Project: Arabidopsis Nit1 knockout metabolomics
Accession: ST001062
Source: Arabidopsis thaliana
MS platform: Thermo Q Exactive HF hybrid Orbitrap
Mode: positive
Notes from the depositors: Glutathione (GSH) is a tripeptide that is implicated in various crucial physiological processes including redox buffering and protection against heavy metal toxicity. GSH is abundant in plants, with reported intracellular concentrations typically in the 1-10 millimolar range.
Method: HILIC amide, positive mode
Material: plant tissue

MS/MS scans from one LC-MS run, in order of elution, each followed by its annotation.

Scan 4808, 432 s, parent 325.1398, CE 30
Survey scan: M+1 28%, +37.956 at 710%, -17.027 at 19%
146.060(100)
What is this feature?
The ion is C15H21N2O6+.
Structure candidates for C15H17NO6 [M+NH4]+, most likely first: 14% beta-glucosyl-8-hydroxyquinoline, OCC1OC(Oc2cccc3cccnc23)C(O)C(O)C1O | 86% other
Assigned peaks: 146.060 C9H8NO+

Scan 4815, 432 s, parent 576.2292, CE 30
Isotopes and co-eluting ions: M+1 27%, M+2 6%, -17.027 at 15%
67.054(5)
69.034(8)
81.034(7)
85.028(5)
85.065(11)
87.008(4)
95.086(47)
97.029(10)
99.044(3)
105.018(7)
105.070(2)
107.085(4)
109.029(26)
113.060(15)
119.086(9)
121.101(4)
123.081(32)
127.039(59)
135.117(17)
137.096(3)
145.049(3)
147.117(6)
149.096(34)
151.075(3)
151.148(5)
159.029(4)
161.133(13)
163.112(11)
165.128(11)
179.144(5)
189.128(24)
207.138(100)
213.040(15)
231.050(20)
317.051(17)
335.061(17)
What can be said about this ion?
Likely formula C25H34O14 ([M+NH4]+, ion C25H38NO14+).
Assigned peaks: 67.054 C5H7+ | 69.034 C4H5O+ | 81.034 C5H5O+ | 85.028 C4H5O2+ | 85.065 C5H9O+ | 87.008 C3H3O3+ | 95.086 C7H11+ | 97.029 C5H5O2+ | 105.018 C3H5O4+ | 107.085 C8H11+ | 109.029 C6H5O2+ | 113.060 C6H9O2+ | 119.086 C9H11+ | 123.081 C8H11O+ | 127.039 C6H7O3+ | 135.117 C10H15+ | 147.117 C11H15+ | 149.096 C10H13O+ | 151.148 C11H19+ | 159.029 C6H7O5+ | 161.133 C12H17+ | 163.112 C11H15O+ | 165.128 C11H17O+ | 179.144 C12H19O+ | 189.128 C13H17O+ | 207.138 C13H19O2+ | 213.040 C9H9O6+ | 231.050 C9H11O7+ | 317.051 C12H13O10+ | 335.061 C12H15O11+

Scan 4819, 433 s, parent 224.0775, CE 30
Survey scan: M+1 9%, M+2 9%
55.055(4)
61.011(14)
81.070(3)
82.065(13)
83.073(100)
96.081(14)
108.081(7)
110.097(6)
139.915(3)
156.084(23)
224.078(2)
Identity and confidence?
Precursor ion composition C8H18NO2S2+; no structure assigned.
Assigned peaks: 61.011 C2H5S+ | 82.065 C5H8N+ | 96.081 C6H10N+ | 108.081 C7H10N+ | 110.097 C7H12N+ | 156.084 C8H14NS+ loss of H4O2S | 224.078 C8H18NO2S2+ precursor

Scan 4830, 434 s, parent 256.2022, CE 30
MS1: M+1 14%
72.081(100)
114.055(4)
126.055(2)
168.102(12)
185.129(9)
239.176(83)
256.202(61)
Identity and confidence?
Likely formula C13H25N3O2 ([M+H]+, ion C13H26N3O2+).
Assigned peaks: 72.081 C4H10N+ | 168.102 C9H14NO2+ loss of C4H12N2 | 185.129 C9H17N2O2+ loss of C4H9N | 239.176 C13H23N2O2+ loss of NH3 | 256.202 C13H26N3O2+ precursor

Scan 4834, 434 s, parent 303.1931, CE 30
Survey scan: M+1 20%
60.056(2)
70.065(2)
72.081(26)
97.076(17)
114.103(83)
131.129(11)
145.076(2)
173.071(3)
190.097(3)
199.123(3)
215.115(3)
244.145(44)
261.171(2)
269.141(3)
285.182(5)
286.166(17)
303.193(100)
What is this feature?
Likely formula C15H22N6O ([M+H]+, ion C15H23N6O+).
Assigned peaks: 72.081 C4H10N+ | 97.076 C5H9N2+ | 114.103 C5H12N3+ | 131.129 C5H15N4+ | 244.145 C14H18N3O+ loss of CH5N3 | 285.182 C15H21N6+ loss of H2O | 286.166 C15H20N5O+ loss of NH3 | 303.193 C15H23N6O+ precursor

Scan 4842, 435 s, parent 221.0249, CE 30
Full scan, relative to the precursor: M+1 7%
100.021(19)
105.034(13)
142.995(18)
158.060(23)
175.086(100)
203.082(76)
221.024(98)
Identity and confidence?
No confident match or formula.

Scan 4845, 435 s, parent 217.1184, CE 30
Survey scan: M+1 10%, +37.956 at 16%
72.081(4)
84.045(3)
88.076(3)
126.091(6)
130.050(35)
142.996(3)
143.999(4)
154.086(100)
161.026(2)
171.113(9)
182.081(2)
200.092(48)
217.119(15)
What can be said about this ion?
Likely formula C9H16N2O4 ([M+H]+, ion C9H17N2O4+). Likely class: Carboxylic acids and derivatives.
Structure candidates for C9H16N2O4 [M+H]+, most likely first: 15% CC(=O)C(C)NC(CCC(N)=O)C(=O)O (in silico) | 13% 5-amino-2-morpholin-4-yl-5-oxopentanoic acid, NC(=O)CCC(C(=O)O)N1CCOCC1 | 72% other
Assigned peaks: 126.091 C7H12NO+ loss of C2H5NO3 | 130.050 C5H8NO3+ loss of C4H9NO | 154.086 C8H12NO2+ loss of CH5NO2 | 171.113 C8H15N2O2+ loss of CH2O2 | 200.092 C9H14NO4+ loss of NH3 | 217.119 C9H17N2O4+ precursor

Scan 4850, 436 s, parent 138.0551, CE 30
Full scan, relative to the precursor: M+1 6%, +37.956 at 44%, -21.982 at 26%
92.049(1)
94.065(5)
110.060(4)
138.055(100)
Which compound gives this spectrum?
The ion is C7H8NO2+. Likely class: Pyridines and derivatives.
Assigned peaks: 92.049 C6H6N+ loss of CH2O2 | 94.065 C6H8N+ loss of CO2 | 110.060 C6H8NO+ loss of CO | 138.055 C7H8NO2+ precursor
